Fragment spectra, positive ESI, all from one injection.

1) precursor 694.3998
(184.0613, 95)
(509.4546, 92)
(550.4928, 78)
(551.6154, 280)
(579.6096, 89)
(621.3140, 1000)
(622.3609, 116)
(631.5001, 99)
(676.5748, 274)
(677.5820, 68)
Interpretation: Unassigned. It comes off at 2018 s.

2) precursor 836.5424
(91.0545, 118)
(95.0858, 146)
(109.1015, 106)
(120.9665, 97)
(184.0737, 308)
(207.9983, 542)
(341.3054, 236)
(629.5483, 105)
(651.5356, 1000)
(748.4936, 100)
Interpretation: [M+H]+ of PS 40:6, C46H78NO10P (rule-based lipid annotation). It comes off at 2046 s.
Peak assignments: 748.4936: C42H71NO8P+ (C4H8O2 lost); 629.5483: C41H73O4+; 341.3054: C21H41O3+; 109.1015: C8H13+; 95.0858: C7H11+; 91.0545: C7H7+

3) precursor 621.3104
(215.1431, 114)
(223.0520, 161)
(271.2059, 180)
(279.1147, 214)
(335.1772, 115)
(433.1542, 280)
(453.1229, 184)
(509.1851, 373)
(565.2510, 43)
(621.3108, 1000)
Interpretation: C33H51O7P2+; most likely C33H50O7P2 as [M+H]+. No structure assigned. Likely class: Benzene and substituted derivatives. (p = 0.96). It comes off at 2067 s.
Peak assignments: 621.3108: C33H51O7P2+ precursor; 565.2510: C29H43O7P2+ (C4H8 lost); 509.1851: C25H35O7P2+ (C8H16 lost); 453.1229: C21H27O7P2+ (C12H24 lost); 433.1542: C19H31O7P2+ (C14H20 lost); 335.1772: C19H28O3P+; 279.1147: C15H20O3P+; 271.2059: C19H27O+; 223.0520: C11H12O3P+; 215.1431: C15H19O+
Chance of each structure for C33H50O7P2 [M+H]+: CC(C)(C)c1ccc(OP2OCC3(CO2)COP(=O)(Oc2ccc(C(C)(C)C)cc2C(C)(C)C)OC3)c(C(C)(C)C)c1, p=30%; CC(C)(C)c1ccc(OP2(=O)OCC3(CO2)COP(=O)(c2ccc(C(C)(C)C)cc2C(C)(C)C)OC3)c(C(C)(C)C)c1 (in silico), p=4%; none of these, p=66%

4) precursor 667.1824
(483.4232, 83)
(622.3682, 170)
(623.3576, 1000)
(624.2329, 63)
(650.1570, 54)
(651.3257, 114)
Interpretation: Unknown. It comes off at 2114 s.

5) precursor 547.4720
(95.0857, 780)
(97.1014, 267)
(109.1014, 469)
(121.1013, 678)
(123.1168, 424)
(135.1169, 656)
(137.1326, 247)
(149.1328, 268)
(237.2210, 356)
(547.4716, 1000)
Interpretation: Ion formula C35H63O4+; adduct and structure open. (p = 0.97). It comes off at 2160 s.
Peak assignments: 547.4716: C35H63O4+ precursor; 237.2210: C16H29O+; 149.1328: C11H17+; 137.1326: C10H17+; 135.1169: C10H15+; 123.1168: C9H15+; 121.1013: C9H13+; 109.1014: C8H13+; 97.1014: C7H13+; 95.0857: C7H11+

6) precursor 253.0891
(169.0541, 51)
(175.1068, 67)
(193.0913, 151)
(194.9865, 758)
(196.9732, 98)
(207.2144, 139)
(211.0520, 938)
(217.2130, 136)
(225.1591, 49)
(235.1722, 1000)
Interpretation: No confident match or formula. It comes off at 2201 s.

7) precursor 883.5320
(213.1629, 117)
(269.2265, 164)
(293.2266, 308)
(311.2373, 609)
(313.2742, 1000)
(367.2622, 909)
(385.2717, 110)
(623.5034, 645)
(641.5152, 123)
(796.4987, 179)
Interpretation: Lipid PI 38:6 (C47H79O13P, [M+H]+); chains and positions are not fixed. (p = 0.94). It comes off at 2331 s.
Peak assignments: 385.2717: C18H42O6P+; 313.2742: C19H37O3+; 311.2373: C22H31O+; 293.2266: C22H29+; 269.2265: C20H29+; 213.1629: C16H21+

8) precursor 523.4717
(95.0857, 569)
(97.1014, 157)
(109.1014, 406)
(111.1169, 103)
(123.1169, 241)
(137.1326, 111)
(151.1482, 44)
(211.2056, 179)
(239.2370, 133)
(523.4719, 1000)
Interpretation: Ion formula C33H63O4+; adduct and structure open. Likely class: Glycerolipids. (p = 0.96). It comes off at 2341 s.
Peak assignments: 523.4719: C33H63O4+ precursor; 239.2370: C16H31O+; 211.2056: C14H27O+; 151.1482: C11H19+; 137.1326: C10H17+; 123.1169: C9H15+; 111.1169: C8H15+; 109.1014: C8H13+; 97.1014: C7H13+; 95.0857: C7H11+

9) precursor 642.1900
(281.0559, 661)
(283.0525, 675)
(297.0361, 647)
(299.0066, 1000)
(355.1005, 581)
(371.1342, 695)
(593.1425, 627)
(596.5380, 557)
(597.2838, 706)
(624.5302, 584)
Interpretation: Unassigned. It comes off at 2403 s.

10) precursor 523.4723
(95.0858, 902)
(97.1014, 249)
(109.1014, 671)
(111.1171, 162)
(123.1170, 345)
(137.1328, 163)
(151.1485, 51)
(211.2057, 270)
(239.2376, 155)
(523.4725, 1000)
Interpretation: Ion formula C33H63O4+; adduct and structure open. Likely class: Glycerolipids. (p = 0.96). It comes off at 2405 s.
Peak assignments: 523.4725: C33H63O4+ precursor; 239.2376: C16H31O+; 211.2057: C14H27O+; 151.1485: C11H19+; 137.1328: C10H17+; 123.1170: C9H15+; 111.1171: C8H15+; 109.1014: C8H13+; 97.1014: C7H13+; 95.0858: C7H11+

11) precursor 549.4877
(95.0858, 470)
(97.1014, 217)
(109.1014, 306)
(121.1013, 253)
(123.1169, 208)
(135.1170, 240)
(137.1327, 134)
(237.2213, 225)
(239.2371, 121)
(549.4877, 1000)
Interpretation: C35H65O4+; most likely C35H66O5 as [M+H-H2O]+. No structure assigned. Likely class: Glycerolipids. (p = 0.92). It comes off at 2415 s.
Peak assignments: 549.4877: C35H65O4+ precursor; 239.2371: C16H31O+; 237.2213: C16H29O+; 137.1327: C10H17+; 135.1170: C10H15+; 123.1169: C9H15+; 121.1013: C9H13+; 109.1014: C8H13+; 97.1014: C7H13+; 95.0858: C7H11+

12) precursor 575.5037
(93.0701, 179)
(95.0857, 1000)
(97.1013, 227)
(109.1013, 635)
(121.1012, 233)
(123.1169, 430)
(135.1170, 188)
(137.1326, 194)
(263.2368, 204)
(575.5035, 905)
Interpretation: Ion formula C37H67O4+; adduct and structure open. (p = 0.99). It comes off at 2436 s.
Peak assignments: 575.5035: C37H67O4+ precursor; 263.2368: C18H31O+; 137.1326: C10H17+; 135.1170: C10H15+; 123.1169: C9H15+; 121.1012: C9H13+; 109.1013: C8H13+; 97.1013: C7H13+; 95.0857: C7H11+; 93.0701: C7H9+

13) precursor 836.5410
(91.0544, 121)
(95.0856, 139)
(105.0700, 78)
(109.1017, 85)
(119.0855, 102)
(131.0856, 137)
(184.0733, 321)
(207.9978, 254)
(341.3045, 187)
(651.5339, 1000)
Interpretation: Lipid: PS 40:6 (C46H78NO10P, [M+H]+). Only the total of carbons and double bonds is known. It comes off at 2460 s.
Peak assignments: 341.3045: C21H41O3+; 131.0856: C10H11+; 119.0855: C9H11+; 109.1017: C8H13+; 105.0700: C8H9+; 95.0856: C7H11+; 91.0544: C7H7+

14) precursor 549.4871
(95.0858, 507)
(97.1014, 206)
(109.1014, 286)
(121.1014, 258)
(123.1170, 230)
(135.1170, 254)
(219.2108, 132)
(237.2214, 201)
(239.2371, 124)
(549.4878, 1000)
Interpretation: C35H65O4+; most likely C35H66O5 as [M+H-H2O]+. No structure assigned. Likely class: Glycerolipids. (p = 0.91). It comes off at 2480 s.
Peak assignments: 549.4878: C35H65O4+ precursor; 239.2371: C16H31O+; 237.2214: C16H29O+; 219.2108: C16H27+; 135.1170: C10H15+; 123.1170: C9H15+; 121.1014: C9H13+; 109.1014: C8H13+; 97.1014: C7H13+; 95.0858: C7H11+

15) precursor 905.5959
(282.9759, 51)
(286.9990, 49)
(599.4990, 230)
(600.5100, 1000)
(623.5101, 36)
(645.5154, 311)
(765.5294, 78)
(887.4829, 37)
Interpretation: No confident match or formula. It comes off at 2490 s.

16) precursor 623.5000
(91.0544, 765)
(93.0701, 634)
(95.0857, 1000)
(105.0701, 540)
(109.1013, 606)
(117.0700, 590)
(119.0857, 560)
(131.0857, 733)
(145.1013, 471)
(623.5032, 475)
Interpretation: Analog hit: DG 36:6 | [M+H-H2O]+ | delta +28.0313 | +C2H4. 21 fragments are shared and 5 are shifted. That gives C41H67O4+. The link is tentative. It comes off at 2510 s.
Peak assignments: 623.5032: C41H67O4+ precursor; 145.1013: C11H13+; 131.0857: C10H11+; 119.0857: C9H11+; 117.0700: C9H9+; 109.1013: C8H13+; 105.0701: C8H9+; 95.0857: C7H11+; 93.0701: C7H9+; 91.0544: C7H7+

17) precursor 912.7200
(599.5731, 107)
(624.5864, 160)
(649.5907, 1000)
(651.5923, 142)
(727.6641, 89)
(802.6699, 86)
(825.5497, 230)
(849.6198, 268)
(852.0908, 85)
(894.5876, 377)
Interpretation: Unknown. It comes off at 2524 s.

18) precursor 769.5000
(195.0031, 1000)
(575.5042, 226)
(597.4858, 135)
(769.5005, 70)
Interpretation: C40H75NaO10P+; most likely C40H75O10P as [M+Na]+. No structure assigned. Likely class: Glycerophospholipids. (p = 0.95). It comes off at 2543 s.
Peak assignments: 769.5005: C40H75NaO10P+ precursor; 195.0031: C3H9NaO6P+

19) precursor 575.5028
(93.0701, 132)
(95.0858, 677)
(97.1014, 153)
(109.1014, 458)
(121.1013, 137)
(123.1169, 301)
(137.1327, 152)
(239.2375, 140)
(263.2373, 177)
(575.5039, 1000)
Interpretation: Ion formula C37H67O4+; adduct and structure open. Likely class: Glycerolipids. (p = 0.99). It comes off at 2555 s.
Peak assignments: 575.5039: C37H67O4+ precursor; 263.2373: C18H31O+; 239.2375: C16H31O+; 137.1327: C10H17+; 123.1169: C9H15+; 121.1013: C9H13+; 109.1014: C8H13+; 97.1014: C7H13+; 95.0858: C7H11+; 93.0701: C7H9+

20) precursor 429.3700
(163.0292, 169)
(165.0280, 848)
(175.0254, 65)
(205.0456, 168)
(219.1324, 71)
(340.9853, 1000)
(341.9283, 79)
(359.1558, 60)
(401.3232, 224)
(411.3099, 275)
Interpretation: Unknown. It comes off at 2589 s.

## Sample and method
Species: Mus musculus
MS platform: LTQ Orbitrap Velos
Study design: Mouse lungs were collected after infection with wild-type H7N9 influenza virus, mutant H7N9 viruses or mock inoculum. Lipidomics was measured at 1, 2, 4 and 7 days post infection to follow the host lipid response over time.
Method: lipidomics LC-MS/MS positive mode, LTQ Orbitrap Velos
Time: 2 days
Material: lung
Study: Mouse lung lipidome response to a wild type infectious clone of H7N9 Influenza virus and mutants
Keywords: omics, lipidomics, H7N9
